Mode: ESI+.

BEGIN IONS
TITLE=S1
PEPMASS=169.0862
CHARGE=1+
67.055 10 C5H7+
79.055 31 C6H7+
81.070 44 C6H9+
93.070 6 C7H9+
95.086 100 C7H11+
96.089 7
97.065 5 C6H9O+
105.070 17 C8H9+
107.086 8 C8H11+
109.065 23 C7H9O+
111.044 9 C6H7O2+
111.081 9 C7H11O+
123.081 87 C8H11O+
124.084 6
125.060 4 C7H9O2+
125.096 6
128.020 5
151.076 20 C9H11O2+
153.091 4
169.086 7 precursor
END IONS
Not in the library, but it fragments like Terrein (CCCC1CC(=O)C(=O)C1=O) offset by +14.0157 = +CH2. That gives C9H12O3 ([M+H]+). Probably one more CH2 (methylated form or homolog); the site is not known. The formula is firmer than the structure. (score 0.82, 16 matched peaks). tR 2.5 min.

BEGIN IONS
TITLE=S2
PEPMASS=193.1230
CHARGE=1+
57.034 6 C3H5O+
58.066 8
59.050 100 C3H7O+
93.070 7 C7H9+
107.086 6 C8H11+
133.102 8 C10H13+
135.044 21 C8H7O2+
135.081 33 C9H11O+
142.095 5
END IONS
Ion formula C12H17O2+; adduct and structure open. Estimated probability 1.00. tR 2.3 min.
Ranked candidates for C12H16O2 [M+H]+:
- 4-Methyl-2-(1-phenylethyl)-1,3-dioxolane, CC1COC(C(C)c2ccccc2)O1, p=0.19
- other, p=0.81

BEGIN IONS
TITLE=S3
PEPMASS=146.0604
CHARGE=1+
100.112 1
118.065 3 C8H8N+
123.965 2
128.050 10 C9H6N+
129.053 1
146.060 100 precursor
END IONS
Ion formula C9H8NO+; adduct and structure open. Estimated probability 1.00. tR 2.5 min.

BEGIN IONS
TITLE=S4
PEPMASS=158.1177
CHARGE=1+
55.055 6 C4H7+
69.070 16 C5H9+
70.065 2 C4H8N+
95.086 2 C7H11+
97.065 38 C6H9O+
97.101 10 C7H13+
98.068 2
113.964 3
140.107 3 C8H14NO+
158.118 100 precursor
END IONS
Ion formula C8H16NO2+; adduct and structure open. Estimated probability 1.00. tR 2.2 min.

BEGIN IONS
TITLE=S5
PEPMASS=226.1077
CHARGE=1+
93.070 36 C7H9+
97.065 28 C6H9O+
99.044 64 C5H7O2+
107.086 37 C8H11+
109.065 36 C7H9O+
109.101 24 C8H13+
119.086 50 C9H11+
121.101 57 C9H13+
123.081 70 C8H11O+
125.096 29 C8H13O+
139.076 61 C8H11O2+
149.060 100 C9H9O2+
149.096 70 C10H13O+
155.070 30 C8H11O3+
167.107 32 C10H15O2+
169.086 37 C9H13O3+
181.050 31 C9H9O4+
191.071 32 C11H11O3+
199.087 46
207.138 35
209.081 70 C11H13O4+
209.118 37
END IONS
Ion formula C11H16NO4+; adduct and structure open. Estimated probability 0.99. tR 2.5 min.

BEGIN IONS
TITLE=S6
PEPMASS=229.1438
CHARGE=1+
71.049 10 C4H7O+
80.050 4
93.070 6 C7H9+
95.049 70 C6H7O+
95.086 5 C7H11+
99.044 100 C5H7O2+
100.047 6
105.070 5 C8H9+
107.086 4 C8H11+
109.065 29 C7H9O+
111.081 4 C7H11O+
133.101 8 C10H13+
135.081 14 C9H11O+
151.112 17 C10H15O+
152.071 5
153.091 28 C9H13O2+
169.122 33 C10H17O2+
170.126 4
175.112 5 C12H15O+
183.092 9
193.123 4 C12H17O2+
211.133 11 C12H19O3+
END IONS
Ion formula C12H21O4+; adduct and structure open. Estimated probability 1.00. tR 2.3 min.

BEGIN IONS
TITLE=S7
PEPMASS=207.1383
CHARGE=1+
67.055 11 C5H7+
84.960 6
85.065 13 C5H9O+
93.070 6 C7H9+
95.086 100 C7H11+
96.089 8
105.070 6 C8H9+
107.086 17 C8H11+
113.060 8 C6H9O2+
119.086 17 C9H11+
121.101 11 C9H13+
123.081 43 C8H11O+
135.117 11 C10H15+
137.096 5 C9H13O+
147.081 5 C10H11O+
147.117 11 C11H15+
149.096 90 C10H13O+
150.100 9
161.133 16 C12H17+
165.128 11 C11H17O+
189.128 18 C13H17O+
207.138 36 precursor
END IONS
Ion formula C13H19O2+; adduct and structure open. Estimated probability 1.00. tR 2.4 min.

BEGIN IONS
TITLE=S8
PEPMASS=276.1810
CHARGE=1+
93.070 37 C7H9+
97.065 79 C6H9O+
99.044 71 C5H7O2+
123.081 48 C8H11O+
124.039 48
135.081 58 C9H11O+
139.076 39 C8H11O2+
153.091 42
159.092 59
163.076 70 C10H11O2+
181.087 73 C10H13O3+
199.097 43 C10H15O4+
200.071 48
202.087 49
205.123 74 C13H17O2+
223.097 93
223.133 96 C13H19O3+
228.066 84
241.107 61
241.144 100 C13H21O4+
243.122 58
259.154 39 C13H23O5+
END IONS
Ion formula C13H26NO5+; adduct and structure open. Estimated probability 1.00. tR 2.5 min.

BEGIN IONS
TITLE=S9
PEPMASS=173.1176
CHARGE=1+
81.070 19 C6H9+
95.086 21 C7H11+
97.065 100 C6H9O+
98.068 7
123.081 19 C8H11O+
141.091 90 C8H13O2+
142.095 8
156.102 9
END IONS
C9H17O3+; most likely C9H16O3 as [M+H]+. No structure assigned. Estimated probability 0.96. tR 2.2 min.
Ranked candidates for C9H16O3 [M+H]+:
- methyl 3-(oxan-3-yl)propanoate, COC(=O)CCC1CCCOC1, p=0.11
- other, p=0.89

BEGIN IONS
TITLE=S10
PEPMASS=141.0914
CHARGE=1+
55.018 8 C3H3O+
56.943 6
72.937 12
81.070 8 C6H9+
90.948 6
95.086 9 C7H11+
97.065 100 C6H9O+
98.068 7
113.964 37
123.081 5 C8H11O+
131.975 8
141.091 6 precursor
END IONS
Ion formula C8H13O2+; adduct and structure open. Estimated probability 1.00. tR 2.2 min.
Ranked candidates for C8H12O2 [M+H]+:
- ethenyl hex-2-enoate, C=COC(=O)C=CCCC, p=0.23
- 6-ethenoxyhex-1-en-3-one, C=COCCCC(=O)C=C, p=0.07
- CCCC=CC(=O)CC=O (in silico), p=0.05
- 5-oxooct-6-enal, CC=CC(=O)CCCC=O, p=0.04
- ethenyl 4-methylpent-2-enoate, C=COC(=O)C=CC(C)C, p=0.04
- other, p=0.57

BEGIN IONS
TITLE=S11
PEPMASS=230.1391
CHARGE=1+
72.081 17
86.097 22
93.070 13 C7H9+
95.049 12 C6H7O+
99.044 19 C5H7O2+
107.086 15 C8H11+
125.060 13 C7H9O2+
131.086 14 C10H11+
135.081 14 C9H11O+
149.096 32 C10H13O+
151.112 14 C10H15O+
153.091 32 C9H13O2+
154.123 12 C9H16NO+
158.097 23 C11H12N+
159.081 26 C11H11O+
172.133 30 C9H18NO2+
177.091 100 C11H13O2+
178.095 11
179.107 14
195.102 100 C11H15O3+
196.106 11
213.112 36 C11H17O4+
END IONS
Ion formula C11H20NO4+; adduct and structure open. Estimated probability 1.00. tR 2.4 min.

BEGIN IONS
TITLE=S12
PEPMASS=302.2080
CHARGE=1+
70.066 19 C4H8N+
72.081 77 C4H10N+
74.097 18 C4H12N+
86.097 100 C5H12N+
90.055 7 C3H8NO2+
91.054 8 C7H7+
95.049 7 C6H7O+
116.071 11 C5H10NO2+
125.060 12 C7H9O2+
130.066 8 C9H8N+
132.102 15 C6H14NO2+
133.061 9 C4H9N2O3+
137.060 8 C8H9O2+
143.118 94 C7H15N2O+
144.066 17 C6H10NO3+
157.134 90 C8H17N2O+
158.118 55 C8H16NO2+
171.113 42 C8H15N2O2+
185.129 25 C9H17N2O2+
203.140 7 C9H19N2O3+
267.123 10
285.122 13
END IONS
C14H28N3O4+; most likely C14H27N3O4 as [M+H]+. No structure assigned. Estimated probability 0.95. tR 2.2 min.

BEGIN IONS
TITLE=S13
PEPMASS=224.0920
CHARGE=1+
95.086 13 C7H11+
122.060 42 C7H8NO+
123.081 5 C8H11O+
149.096 5 C10H13O+
164.071 100 C9H10NO2+
165.074 11
182.082 67 C9H12NO3+
183.085 7
206.081 5 C11H12NO3+
224.092 5 precursor
END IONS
Ion formula C11H14NO4+; adduct and structure open. Estimated probability 0.99. tR 2.4 min.

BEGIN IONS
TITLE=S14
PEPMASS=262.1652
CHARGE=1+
70.066 12
81.070 8 C6H9+
101.060 5 C5H9O2+
116.071 100
120.081 79
163.112 4 C11H15O+
167.107 8 C10H15O2+
179.107 4 C11H15O2+
191.107 6 C12H15O2+
197.118 7 C11H17O3+
209.118 18 C12H17O3+
227.128 7 C12H19O4+
245.139 19 C12H21O5+
END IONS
Ion formula C12H24NO5+; adduct and structure open. Estimated probability 1.00. tR 2.2 min.

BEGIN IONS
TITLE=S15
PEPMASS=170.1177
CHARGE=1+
55.055 36 C4H7+
67.055 27 C5H7+
69.070 15 C5H9+
79.054 35 C6H7+
83.086 64 C6H11+
93.070 28 C7H9+
95.086 34 C7H11+
97.101 81 C7H13+
100.112 16 C6H14N+
107.086 81 C8H11+
110.060 33 C6H8NO+
110.097 38 C7H12N+
111.081 14 C7H11O+
124.112 39 C8H14N+
125.096 79 C8H13O+
127.112 15 C8H15O+
135.081 35 C9H11O+
138.092 84 C8H12NO+
140.107 28 C8H14NO+
142.123 26 C8H16NO+
153.091 17 C9H13O2+
170.118 100 precursor
END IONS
Ion formula C9H16NO2+; adduct and structure open. Estimated probability 1.00. tR 2.5 min.

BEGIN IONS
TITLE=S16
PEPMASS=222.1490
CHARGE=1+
58.066 28 C3H8N+
87.044 36 C4H7O2+
91.054 10 C7H7+
93.070 7 C7H9+
119.049 28 C8H7O+
121.065 8 C8H9O+
135.045 8 C8H7O2+
136.112 83 C9H14N+
137.116 7
155.975 5
162.055 5
163.039 11
165.055 12
178.123 28 C11H16NO+
222.149 100 precursor
END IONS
Ion formula C13H20NO2+; adduct and structure open. Estimated probability 0.99. tR 2.2 min.

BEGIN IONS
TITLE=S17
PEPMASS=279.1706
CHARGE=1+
69.070 5 C5H9+
86.097 100 C5H12N+
87.100 5
92.050 5 C6H6N+
108.045 8 C6H6NO+
120.081 9 C8H10N+
124.087 20
133.102 24 C10H13+
137.046 6
156.012 16
166.086 7 C9H12NO2+
204.044 37
279.170 7 precursor
END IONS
C15H23N2O3+; most likely C15H22N2O3 as [M+H]+. No structure assigned. Estimated probability 0.95. tR 2.5 min.
Ranked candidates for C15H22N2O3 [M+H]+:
- H-Ile-Phe, CCC(C)C(N)C(=O)NC(Cc1ccccc1)C(=O)O, p=0.16
- H-Leu-Phe-OH, CC(C)CC(N)C(=O)NC(Cc1ccccc1)C(=O)O, p=0.12
- other, p=0.72

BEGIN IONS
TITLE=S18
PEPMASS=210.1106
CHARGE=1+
71.049 25 C4H7O+
93.070 27 C7H9+
95.049 14 C6H7O+
95.086 14 C7H11+
99.044 62 C5H7O2+
99.081 20 C6H11O+
105.034 16 C7H5O+
107.086 25 C8H11+
109.065 32 C7H9O+
109.101 21 C8H13+
119.086 14 C9H11+
123.081 39 C8H11O+
125.096 13 C8H13O+
133.102 44
135.081 27 C9H11O+
147.117 16
149.060 37
149.096 16
151.112 33
153.091 100 C9H13O2+
193.123 28
210.111 94 precursor
END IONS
Ion formula C9H17NNaO3+; adduct and structure open. This ion alone may not settle the call. Estimated probability 0.95. tR 2.5 min.

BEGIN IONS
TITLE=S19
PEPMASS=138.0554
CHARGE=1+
80.050 94 C5H6N+
81.053 5
110.060 100 C6H8NO+
111.064 7
138.055 49 precursor
END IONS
Ion formula C7H8NO2+; adduct and structure open. Estimated probability 0.94. tR 2.3 min.

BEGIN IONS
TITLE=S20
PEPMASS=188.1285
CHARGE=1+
67.055 6 C5H7+
71.050 17 C4H7O+
79.054 20 C6H7+
81.070 31 C6H9+
82.074 5
85.065 5 C5H9O+
93.070 12 C7H9+
95.086 51 C7H11+
96.089 8
105.070 14 C8H9+
107.086 11 C8H11+
111.081 10 C7H11O+
123.081 100 C8H11O+
124.084 24
125.096 13 C8H13O+
135.081 9 C9H11O+
141.091 17 C8H13O2+
151.076 17
153.091 11 C9H13O2+
169.086 7
171.138 6
END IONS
C9H18NO3+; most likely C9H14O3 as [M+NH4]+. No structure assigned. Estimated probability 0.92. tR 2.4 min.

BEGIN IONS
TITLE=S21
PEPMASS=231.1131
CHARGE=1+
74.024 6 C2H4NO2+
130.065 17 C9H8N+ indolylmethyl (quinolinium)
144.081 7 C10H10N+
146.060 11 C9H8NO+
154.065 6 C11H8N+
158.097 100 C11H12N+
159.100 12
168.081 16 C12H10N+
188.071 30 C11H10NO2+
189.074 4
214.087 27 C13H12NO2+
215.090 4
231.113 18 precursor
END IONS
Putatively Tetrahydroharman-3-carboxylic acid (C13H14N2O2, [M+H]+): CC1NC(C(=O)O)Cc2c1[nH]c1ccccc21. tR 2.2 min.

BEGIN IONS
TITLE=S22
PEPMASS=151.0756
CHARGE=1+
67.055 5 C5H7+
82.014 12
86.993 8
89.060 7
93.070 6 C7H9+
95.049 100 C6H7O+
95.086 11 C7H11+
100.024 34
105.003 11
105.070 11 C8H9+
107.086 5 C8H11+
109.065 8 C7H9O+
110.009 17
118.035 6
123.081 81 C8H11O+
124.084 8
128.020 69
129.020 10
130.017 5
134.060 4
146.030 7
151.076 10 precursor
END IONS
Ion formula C9H11O2+; adduct and structure open. Estimated probability 0.96. tR 2.3 min.

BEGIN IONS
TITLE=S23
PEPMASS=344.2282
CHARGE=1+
89.060 100 C4H9O2+
90.063 5
133.086 61 C6H13O3+
134.089 4
177.112 11 C8H17O4+
327.201 24 C14H31O8+
END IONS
C14H30O8, seen as [M+NH4]+; assigned to heptaethylene glycol, OCCOCCOCCOCCOCCOCCOCCO. Likely class: Organooxygen compounds. Estimated probability 0.96. tR 2.2 min.
Ranked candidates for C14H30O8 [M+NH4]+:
- heptaethylene glycol, OCCOCCOCCOCCOCCOCCOCCO, p=0.96
- other, p=0.04

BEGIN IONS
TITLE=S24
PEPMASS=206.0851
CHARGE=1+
56.050 38 C3H6N+
57.034 10 C3H5O+
61.011 8 C2H5S+
84.960 5
102.055 5 C4H8NO2+
104.053 100 C4H10NS+
105.056 4
112.076 30 C6H10NO+
133.032 36 C5H9O2S+
150.059 73 C5H12NO2S+
158.081 59 C7H12NO3+
160.079 11 C7H14NOS+
END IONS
[M+H]+ of C8H15NO3S; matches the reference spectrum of CCC(=O)NC(CCSC)C(=O)O. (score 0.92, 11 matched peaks). tR 2.2 min.

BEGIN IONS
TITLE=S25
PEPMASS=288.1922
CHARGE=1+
72.081 40 C4H10N+
86.097 32 C5H12N+
116.071 5 C5H10NO2+
129.103 100 C6H13N2O+
130.106 6
132.102 17 C6H14NO2+
143.118 23 C7H15N2O+
157.097 24 C7H13N2O2+
171.113 7 C8H15N2O2+
END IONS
C13H26N3O4+; most likely C13H25N3O4 as [M+H]+. No structure assigned. Estimated probability 0.98. tR 2.2 min.
Ranked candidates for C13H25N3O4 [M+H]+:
- Gly-Val-Leu, CC(C)CC(NC(=O)C(NC(=O)CN)C(C)C)C(=O)O, p=0.32
- Gly-Val-Ile, CCC(C)C(NC(=O)C(NC(=O)CN)C(C)C)C(=O)O, p=0.07
- other, p=0.61

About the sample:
Organism or sample type: Homo sapiens
Acquired on: Q Exactive
Study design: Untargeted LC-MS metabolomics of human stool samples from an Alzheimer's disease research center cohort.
Material: stool
Title: U19 Stanford ADRC Samples
Tags: metabolomics, stool samples
